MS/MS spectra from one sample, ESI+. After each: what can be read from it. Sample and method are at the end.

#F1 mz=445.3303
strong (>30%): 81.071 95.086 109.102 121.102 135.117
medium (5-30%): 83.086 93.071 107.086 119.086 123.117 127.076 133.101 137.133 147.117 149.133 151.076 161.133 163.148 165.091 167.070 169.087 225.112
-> Composition C28H45O4+; not identified further. Retention 635 s.
Assigned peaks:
m/z 225.112 C12H17O4+
m/z 169.087 C9H13O3+
m/z 167.070 C9H11O3+
m/z 165.091 C10H13O2+
m/z 163.148 C12H19+
m/z 161.133 C12H17+
m/z 151.076 C9H11O2+
m/z 149.133 C11H17+
m/z 147.117 C11H15+
m/z 137.133 C10H17+
m/z 135.117 C10H15+
m/z 133.101 C10H13+
m/z 127.076 C7H11O2+
m/z 123.117 C9H15+
m/z 121.102 C9H13+
m/z 119.086 C9H11+
m/z 109.102 C8H13+
m/z 107.086 C8H11+
m/z 95.086 C7H11+
m/z 93.071 C7H9+
m/z 83.086 C6H11+
m/z 81.071 C6H9+

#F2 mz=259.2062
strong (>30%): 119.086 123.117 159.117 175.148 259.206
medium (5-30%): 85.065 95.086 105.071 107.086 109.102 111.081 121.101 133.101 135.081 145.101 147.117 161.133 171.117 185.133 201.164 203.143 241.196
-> Composition C18H27O+; not identified further. Likely class: Prenol lipids. Retention 622 s.
Assigned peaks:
m/z 259.206 C18H27O+ precursor
m/z 241.196 C18H25+ loss of H2O
m/z 203.143 C14H19O+ loss of C4H8
m/z 201.164 C15H21+ loss of C3H6O
m/z 185.133 C14H17+ loss of C4H10O
m/z 175.148 C13H19+ loss of C5H8O
m/z 171.117 C13H15+ loss of C5H12O
m/z 161.133 C12H17+ loss of C6H10O
m/z 159.117 C12H15+
m/z 147.117 C11H15+
m/z 145.101 C11H13+
m/z 135.081 C9H11O+
m/z 133.101 C10H13+
m/z 123.117 C9H15+
m/z 121.101 C9H13+
m/z 119.086 C9H11+
m/z 111.081 C7H11O+
m/z 109.102 C8H13+
m/z 107.086 C8H11+
m/z 105.071 C8H9+
m/z 95.086 C7H11+
m/z 85.065 C5H9O+

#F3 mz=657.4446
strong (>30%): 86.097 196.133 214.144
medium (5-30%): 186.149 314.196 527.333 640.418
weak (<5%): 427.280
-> Neutral formula C33H57N3O9 ([M+NH4]+); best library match Enniatin B, SMILES CC(C)C1OC(=O)C(C(C)C)N(C)C(=O)C(C(C)C)OC(=O)C(C(C)C)N(C)C(=O)C(C(C)C)OC(=O)C(C(C)C)N(C)C1=O. Compound class: Organic acids and derivatives / Peptidomimetics. Retention 603 s.
Assigned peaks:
m/z 527.333 C27H47N2O8+
m/z 427.280 C22H39N2O6+
m/z 314.196 C16H28NO5+
m/z 214.144 C11H20NO3+
m/z 196.133 C11H18NO2+
m/z 186.149 C10H20NO2+
m/z 86.097 C5H12N+

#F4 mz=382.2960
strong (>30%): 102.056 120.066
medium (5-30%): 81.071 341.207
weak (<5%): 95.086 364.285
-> Composition C22H40NO4+; not identified further. Retention 595 s.
Assigned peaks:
m/z 120.066 C4H10NO3+
m/z 102.056 C4H8NO2+
m/z 95.086 C7H11+
m/z 81.071 C6H9+

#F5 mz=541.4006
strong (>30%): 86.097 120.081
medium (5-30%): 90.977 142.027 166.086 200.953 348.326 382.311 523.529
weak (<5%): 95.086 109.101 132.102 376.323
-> Likely formula C33H52N2O4 ([M+H]+, ion C33H53N2O4+). Likely class: Carboxylic acids and derivatives. Retention 632 s.
Assigned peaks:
m/z 382.311 C26H40NO+
m/z 348.326 C23H42NO+
m/z 166.086 C9H12NO2+
m/z 120.081 C8H10N+
m/z 86.097 C5H12N+
Ranked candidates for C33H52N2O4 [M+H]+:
CCCCCC=CCC=CCCCCCCCC(=O)NC(C(=O)NC(Cc1ccccc1)C(=O)O)C(C)CC (in silico) (7%)
CCCCCC=CCC=CCCCCCCCC(=O)NC(CC(C)C)C(=O)NC(Cc1ccccc1)C(=O)O (in silico) (5%)
CCCCCC=CCC=CCCCCCCCC(=O)NC(Cc1ccccc1)C(=O)NC(C(=O)O)C(C)CC (in silico) (3%)
something else (85%)

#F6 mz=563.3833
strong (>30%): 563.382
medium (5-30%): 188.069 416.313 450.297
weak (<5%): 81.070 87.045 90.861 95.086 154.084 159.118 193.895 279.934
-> Likely formula C33H52N2O4 ([M+Na]+, ion C33H52N2NaO4+). Likely class: Carboxylic acids and derivatives. This ion alone may not settle the call. Retention 631 s.
Assigned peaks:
m/z 563.382 C33H52N2NaO4+ precursor
m/z 416.313 C24H43NNaO3+
m/z 188.069 C9H11NNaO2+
m/z 159.118 C12H15+
m/z 154.084 C6H13NNaO2+
m/z 95.086 C7H11+
m/z 87.045 C4H7O2+
m/z 81.070 C6H9+

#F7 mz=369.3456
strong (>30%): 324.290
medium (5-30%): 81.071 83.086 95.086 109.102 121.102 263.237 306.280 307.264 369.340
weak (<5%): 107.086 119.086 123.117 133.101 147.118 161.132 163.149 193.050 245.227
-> Composition C22H45N2O2+; not identified further. Retention 599 s.
Assigned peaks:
m/z 324.290 C20H38NO2+ loss of C2H7N
m/z 306.280 C20H36NO+ loss of C2H9NO
m/z 163.149 C12H19+
m/z 147.118 C11H15+
m/z 121.102 C9H13+
m/z 119.086 C9H11+
m/z 109.102 C8H13+
m/z 107.086 C8H11+
m/z 95.086 C7H11+
m/z 83.086 C6H11+
m/z 81.071 C6H9+

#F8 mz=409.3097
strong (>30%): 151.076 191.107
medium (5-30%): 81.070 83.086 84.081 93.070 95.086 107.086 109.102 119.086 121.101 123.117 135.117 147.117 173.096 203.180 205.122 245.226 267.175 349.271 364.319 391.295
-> Composition C28H41O2+; not identified further. Retention 621 s.
Assigned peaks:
m/z 267.175 C19H23O+
m/z 203.180 C15H23+
m/z 191.107 C12H15O2+
m/z 173.096 C12H13O+
m/z 151.076 C9H11O2+
m/z 147.117 C11H15+
m/z 135.117 C10H15+
m/z 123.117 C9H15+
m/z 121.101 C9H13+
m/z 119.086 C9H11+
m/z 109.102 C8H13+
m/z 107.086 C8H11+
m/z 95.086 C7H11+
m/z 93.070 C7H9+
m/z 83.086 C6H11+
m/z 81.070 C6H9+

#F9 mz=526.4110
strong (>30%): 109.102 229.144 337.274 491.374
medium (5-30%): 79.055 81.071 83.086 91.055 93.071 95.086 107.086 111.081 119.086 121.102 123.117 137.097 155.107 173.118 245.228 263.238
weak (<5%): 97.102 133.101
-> Composition C30H56NO6+; not identified further. Likely class: Glycerolipids. Retention 645 s.
Assigned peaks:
m/z 491.374 C30H51O5+ loss of H2O + NH3
m/z 337.274 C21H37O3+
m/z 263.238 C18H31O+
m/z 245.228 C18H29+
m/z 229.144 C12H21O4+
m/z 173.118 C9H17O3+
m/z 155.107 C9H15O2+
m/z 137.097 C9H13O+
m/z 133.101 C10H13+
m/z 123.117 C9H15+
m/z 121.102 C9H13+
m/z 119.086 C9H11+
m/z 111.081 C7H11O+
m/z 109.102 C8H13+
m/z 107.086 C8H11+
m/z 97.102 C7H13+
m/z 95.086 C7H11+
m/z 93.071 C7H9+
m/z 91.055 C7H7+
m/z 83.086 C6H11+
m/z 81.071 C6H9+
m/z 79.055 C6H7+

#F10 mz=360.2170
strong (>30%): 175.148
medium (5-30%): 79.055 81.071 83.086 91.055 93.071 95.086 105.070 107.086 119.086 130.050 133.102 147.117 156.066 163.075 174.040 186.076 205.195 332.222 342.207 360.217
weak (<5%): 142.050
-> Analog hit: Equisetin | CC=CC1C=CC2CC(C)CCC2C1(C)C(O)=C1C(=O)C(CO)N(C)C1=O | [M+H]+ | delta -14.0157 | -CH2. That gives C21H29NO4 ([M+H]+). Treat the relationship as a lead only. Retention 580 s.
Assigned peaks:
m/z 360.217 C21H30NO4+ precursor
m/z 342.207 C21H28NO3+ loss of H2O
m/z 332.222 C20H30NO3+ loss of CO
m/z 205.195 C15H25+
m/z 186.076 C8H12NO4+
m/z 175.148 C13H19+
m/z 156.066 C7H10NO3+
m/z 147.117 C11H15+
m/z 142.050 C6H8NO3+
m/z 133.102 C10H13+
m/z 130.050 C5H8NO3+
m/z 119.086 C9H11+
m/z 105.070 C8H9+
m/z 95.086 C7H11+
m/z 91.055 C7H7+
m/z 83.086 C6H11+
m/z 81.071 C6H9+

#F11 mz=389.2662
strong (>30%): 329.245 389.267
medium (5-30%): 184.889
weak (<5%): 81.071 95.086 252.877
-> Likely formula C22H38O4 ([M+Na]+, ion C22H38NaO4+). Likely class: Prenol lipids. Retention 641 s.
Assigned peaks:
m/z 389.267 C22H38NaO4+ precursor
m/z 329.245 C20H34NaO2+ loss of C2H4O2
Ranked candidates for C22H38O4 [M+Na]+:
CC(=O)OC1(C)CCC2C(C)(C)CCCC2(C)C1CCC(C)CC(=O)O (7%)
C=CC(C)(O)CCC1C(C)(O)CC(OC(C)=O)C2C(C)(C)CCCC21C (5%)
something else (88%)

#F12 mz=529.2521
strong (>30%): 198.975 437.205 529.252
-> C23H47O7P2S+ fits the precursor and fragments; [M+H]+ of C23H46O7P2S. Structure not assigned. Retention 579 s.
Assigned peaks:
m/z 529.252 C23H47O7P2S+ precursor
m/z 437.205 C20H39O4P2S+ loss of C3H8O3
m/z 198.975 C4H9O3P2S+

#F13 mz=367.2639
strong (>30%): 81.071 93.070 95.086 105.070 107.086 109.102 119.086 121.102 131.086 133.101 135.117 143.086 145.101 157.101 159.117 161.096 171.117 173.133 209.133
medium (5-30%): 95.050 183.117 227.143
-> Composition C25H35O2+; not identified further. Likely class: Prenol lipids. Retention 604 s.
Assigned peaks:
m/z 227.143 C16H19O+
m/z 209.133 C16H17+
m/z 183.117 C14H15+
m/z 173.133 C13H17+
m/z 171.117 C13H15+
m/z 161.096 C11H13O+
m/z 159.117 C12H15+
m/z 157.101 C12H13+
m/z 145.101 C11H13+
m/z 143.086 C11H11+
m/z 135.117 C10H15+
m/z 133.101 C10H13+
m/z 131.086 C10H11+
m/z 121.102 C9H13+
m/z 119.086 C9H11+
m/z 109.102 C8H13+
m/z 107.086 C8H11+
m/z 105.070 C8H9+
m/z 95.086 C7H11+
m/z 95.050 C6H7O+
m/z 93.070 C7H9+
m/z 81.071 C6H9+
Ranked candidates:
CC(C=O)=CC=CC=C(C)C=CC=C(C)C=CC1C(C)=CC(O)CC1(C)C as [M+H]+ (19%)
CC(C=O)=CC=CC=C(C)C=CC=C(C)C=CC1(O)C(C)(C)CCCC1(C)O as [M+H-H2O]+ (8%)
something else (73%)

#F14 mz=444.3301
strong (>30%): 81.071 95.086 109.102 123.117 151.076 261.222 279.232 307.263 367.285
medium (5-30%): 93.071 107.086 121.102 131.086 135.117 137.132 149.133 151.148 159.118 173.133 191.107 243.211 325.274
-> Likely formula C24H42O6 ([M+NH4]+, ion C24H46NO6+). Likely class: Fatty Acyls. Retention 634 s.
Assigned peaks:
m/z 367.285 C22H39O4+ loss of C2H7NO2
m/z 325.274 C20H37O3+
m/z 307.263 C20H35O2+
m/z 279.232 C18H31O2+
m/z 243.211 C18H27+
m/z 191.107 C12H15O2+
m/z 173.133 C13H17+
m/z 159.118 C12H15+
m/z 151.148 C11H19+
m/z 151.076 C9H11O2+
m/z 149.133 C11H17+
m/z 137.132 C10H17+
m/z 135.117 C10H15+
m/z 131.086 C10H11+
m/z 123.117 C9H15+
m/z 121.102 C9H13+
m/z 109.102 C8H13+
m/z 107.086 C8H11+
m/z 95.086 C7H11+
m/z 93.071 C7H9+
m/z 81.071 C6H9+
Ranked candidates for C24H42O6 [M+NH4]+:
CCCCCC=CCC(OC(C)=O)C(CCCCCCCC(=O)OCC)OC(C)=O (in silico) (15%)
something else (85%)

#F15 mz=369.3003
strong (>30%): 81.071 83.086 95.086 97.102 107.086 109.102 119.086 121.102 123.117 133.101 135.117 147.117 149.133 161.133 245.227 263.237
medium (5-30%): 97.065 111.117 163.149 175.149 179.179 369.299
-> Likely formula C22H40O4 ([M+H]+, ion C22H41O4+). Likely class: Fatty Acyls. Retention 623 s.
Assigned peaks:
m/z 369.299 C22H41O4+ precursor
m/z 263.237 C18H31O+
m/z 179.179 C13H23+
m/z 175.149 C13H19+
m/z 163.149 C12H19+
m/z 161.133 C12H17+
m/z 149.133 C11H17+
m/z 147.117 C11H15+
m/z 135.117 C10H15+
m/z 133.101 C10H13+
m/z 123.117 C9H15+
m/z 121.102 C9H13+
m/z 119.086 C9H11+
m/z 111.117 C8H15+
m/z 109.102 C8H13+
m/z 107.086 C8H11+
m/z 97.102 C7H13+
m/z 97.065 C6H9O+
m/z 95.086 C7H11+
m/z 83.086 C6H11+
m/z 81.071 C6H9+
Ranked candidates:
2-(2-hydroxyethoxy)ethyl (9Z,12Z)-octadeca-9,12-dienoate, CCCCCC=CCC=CCCCCCCCC(=O)OCCOCCO as [M+H]+ (44%)
2-(2-hydroxyethoxy)ethyl (Z,12R)-12-hydroxyoctadec-9-enoate, CCCCCCC(O)CC=CCCCCCCCC(=O)OCCOCCO as [M+H-H2O]+ (3%)
something else (53%)

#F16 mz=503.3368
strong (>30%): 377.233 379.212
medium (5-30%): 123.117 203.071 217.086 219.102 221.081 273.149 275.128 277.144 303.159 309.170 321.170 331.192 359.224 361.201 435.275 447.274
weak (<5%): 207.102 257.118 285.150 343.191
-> Likely formula C30H46O6 ([M+H]+, ion C30H47O6+). Retention 643 s.
Assigned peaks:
m/z 447.274 C26H39O6+ loss of C4H8
m/z 435.275 C25H39O6+ loss of C5H8
m/z 379.212 C21H31O6+
m/z 377.233 C22H33O5+
m/z 361.201 C21H29O5+
m/z 359.224 C22H31O4+
m/z 343.191 C21H27O4+
m/z 331.192 C20H27O4+
m/z 321.170 C18H25O5+
m/z 309.170 C17H25O5+
m/z 303.159 C18H23O4+
m/z 285.150 C18H21O3+
m/z 277.144 C16H21O4+
m/z 275.128 C16H19O4+
m/z 273.149 C17H21O3+
m/z 221.081 C12H13O4+
m/z 219.102 C13H15O3+
m/z 217.086 C13H13O3+
m/z 203.071 C12H11O3+
m/z 123.117 C9H15+

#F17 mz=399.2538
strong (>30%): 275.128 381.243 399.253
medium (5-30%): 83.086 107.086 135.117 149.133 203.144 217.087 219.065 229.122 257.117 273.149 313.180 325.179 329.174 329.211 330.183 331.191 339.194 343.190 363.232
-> Composition C25H35O4+; not identified further. Retention 632 s.
Assigned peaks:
m/z 399.253 C25H35O4+ precursor
m/z 381.243 C25H33O3+ loss of H2O
m/z 363.232 C25H31O2+ loss of 2 H2O
m/z 331.191 C20H27O4+ loss of C5H8
m/z 330.183 C20H26O4+•
m/z 329.211 C21H29O3+ loss of C4H6O
m/z 329.174 C20H25O4+ loss of C5H10
m/z 313.180 C20H25O3+ loss of C5H10O
m/z 275.128 C16H19O4+
m/z 273.149 C17H21O3+
m/z 219.065 C12H11O4+
m/z 217.087 C13H13O3+
m/z 203.144 C14H19O+
m/z 149.133 C11H17+
m/z 135.117 C10H15+
m/z 107.086 C8H11+
m/z 83.086 C6H11+

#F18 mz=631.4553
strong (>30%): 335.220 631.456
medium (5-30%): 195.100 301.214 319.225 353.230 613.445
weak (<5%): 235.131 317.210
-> Likely formula C36H64O7 ([M+Na]+, ion C36H64NaO7+). Likely class: Fatty Acyls. Retention 628 s.
Assigned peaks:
m/z 631.456 C36H64NaO7+ precursor
m/z 613.445 C36H62NaO6+ loss of H2O
m/z 353.230 C18H34NaO5+
m/z 335.220 C18H32NaO4+
m/z 319.225 C18H32NaO3+
m/z 301.214 C18H30NaO2+
m/z 235.131 C12H20NaO3+
m/z 195.100 C9H16NaO3+

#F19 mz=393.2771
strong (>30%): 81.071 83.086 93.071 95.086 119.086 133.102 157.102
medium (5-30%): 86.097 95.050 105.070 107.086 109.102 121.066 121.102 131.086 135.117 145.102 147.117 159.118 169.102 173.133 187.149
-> Level 4: C22H36N2O4 | [M+H]+. Retention 619 s.
Assigned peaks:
m/z 187.149 C14H19+
m/z 173.133 C13H17+
m/z 169.102 C13H13+
m/z 159.118 C12H15+
m/z 157.102 C12H13+
m/z 147.117 C11H15+
m/z 145.102 C11H13+
m/z 135.117 C10H15+
m/z 133.102 C10H13+
m/z 131.086 C10H11+
m/z 121.102 C9H13+
m/z 121.066 C8H9O+
m/z 119.086 C9H11+
m/z 109.102 C8H13+
m/z 107.086 C8H11+
m/z 105.070 C8H9+
m/z 95.086 C7H11+
m/z 95.050 C6H7O+
m/z 93.071 C7H9+
m/z 86.097 C5H12N+
m/z 83.086 C6H11+
m/z 81.071 C6H9+

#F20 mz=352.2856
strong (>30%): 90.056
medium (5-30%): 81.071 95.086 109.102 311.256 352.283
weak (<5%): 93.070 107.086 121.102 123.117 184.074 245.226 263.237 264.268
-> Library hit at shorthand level: FA 18:2 amide of alanine | C21H37NO3 | [M+H]+. Retention 606 s.
Assigned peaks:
m/z 352.283 C21H38NO3+ precursor
m/z 263.237 C18H31O+ loss of C3H7NO2
m/z 245.226 C18H29+
m/z 123.117 C9H15+
m/z 121.102 C9H13+
m/z 109.102 C8H13+
m/z 107.086 C8H11+
m/z 95.086 C7H11+
m/z 93.070 C7H9+
m/z 90.056 C3H8NO2+
m/z 81.071 C6H9+

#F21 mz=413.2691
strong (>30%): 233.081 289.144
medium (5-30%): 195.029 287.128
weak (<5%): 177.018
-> Ion formula probably C26H37O4+. Retention 633 s.
Assigned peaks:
m/z 289.144 C17H21O4+
m/z 287.128 C17H19O4+
m/z 233.081 C13H13O4+
m/z 177.018 C9H5O4+

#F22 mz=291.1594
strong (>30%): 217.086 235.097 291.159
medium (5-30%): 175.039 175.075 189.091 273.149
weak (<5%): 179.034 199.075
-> Likely formula C17H22O4 ([M+H]+, ion C17H23O4+). Retention 636 s.
Assigned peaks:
m/z 291.159 C17H23O4+ precursor
m/z 273.149 C17H21O3+ loss of H2O
m/z 235.097 C13H15O4+ loss of C4H8
m/z 217.086 C13H13O3+ loss of C4H10O
m/z 189.091 C12H13O2+
m/z 175.075 C11H11O2+
m/z 175.039 C10H7O3+

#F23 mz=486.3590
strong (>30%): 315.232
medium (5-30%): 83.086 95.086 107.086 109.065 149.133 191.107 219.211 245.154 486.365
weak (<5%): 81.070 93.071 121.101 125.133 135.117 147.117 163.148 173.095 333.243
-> Ion formula probably C30H48NO4+. This ion alone may not settle the call. Retention 639 s.
Assigned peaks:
m/z 486.365 C30H48NO4+ precursor
m/z 333.243 C21H33O3+
m/z 315.232 C21H31O2+
m/z 245.154 C16H21O2+
m/z 219.211 C16H27+
m/z 191.107 C12H15O2+
m/z 149.133 C11H17+
m/z 125.133 C9H17+
m/z 109.065 C7H9O+
m/z 107.086 C8H11+
m/z 95.086 C7H11+
m/z 83.086 C6H11+

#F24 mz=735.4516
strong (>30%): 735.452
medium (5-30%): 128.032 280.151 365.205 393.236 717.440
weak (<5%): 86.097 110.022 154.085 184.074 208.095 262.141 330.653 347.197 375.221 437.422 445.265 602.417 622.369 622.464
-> Likely formula C36H64N4O10 ([M+Na]+, ion C36H64N4NaO10+). Likely class: Peptidomimetics. Retention 593 s.
Assigned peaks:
m/z 735.452 C36H64N4NaO10+ precursor
m/z 717.440 C36H62N4NaO9+ loss of H2O
m/z 622.369 C30H53N3NaO9+
m/z 445.265 C18H38N4NaO7+
m/z 347.197 C19H27N2O4+
m/z 280.151 C10H22N3O6+
m/z 262.141 C10H20N3O5+
m/z 208.095 C9H15NNaO3+
m/z 184.074 C10H11NNaO+
m/z 128.032 C3H7NNaO3+
m/z 110.022 C3H5NNaO2+
m/z 86.097 C5H12N+

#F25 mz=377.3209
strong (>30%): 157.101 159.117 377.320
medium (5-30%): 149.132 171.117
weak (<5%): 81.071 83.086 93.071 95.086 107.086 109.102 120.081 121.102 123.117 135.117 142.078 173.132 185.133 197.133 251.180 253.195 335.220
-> Composition C28H41+; not identified further. Retention 622 s.
Assigned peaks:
m/z 377.320 C28H41+ precursor
m/z 253.195 C19H25+
m/z 251.180 C19H23+
m/z 197.133 C15H17+
m/z 185.133 C14H17+
m/z 171.117 C13H15+
m/z 159.117 C12H15+
m/z 157.101 C12H13+
m/z 149.132 C11H17+
m/z 135.117 C10H15+
m/z 123.117 C9H15+
m/z 121.102 C9H13+
m/z 109.102 C8H13+
m/z 107.086 C8H11+
m/z 95.086 C7H11+
m/z 93.071 C7H9+
m/z 83.086 C6H11+
m/z 81.071 C6H9+
Ranked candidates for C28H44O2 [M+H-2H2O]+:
CC1=C(C=CC2=CCCC3(C)C2CCC3C(C)C=CC(C)C(C)C)CC(O)CC1O (6%)
CC(C)C(C)C=CC(C)C1CCC2C3=C(CCC21C)C1(C)CCC(O)CC1(O)C=C3 (in silico) (5%)
something else (89%)

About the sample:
Organism or sample type: Mus musculus
Instrument: Q Exactive
Sample metadata: material: feces; method: C18 reverse phase, positive ESI, Q Exactive; extract: methanol-water (4:1); health: healthy
Study: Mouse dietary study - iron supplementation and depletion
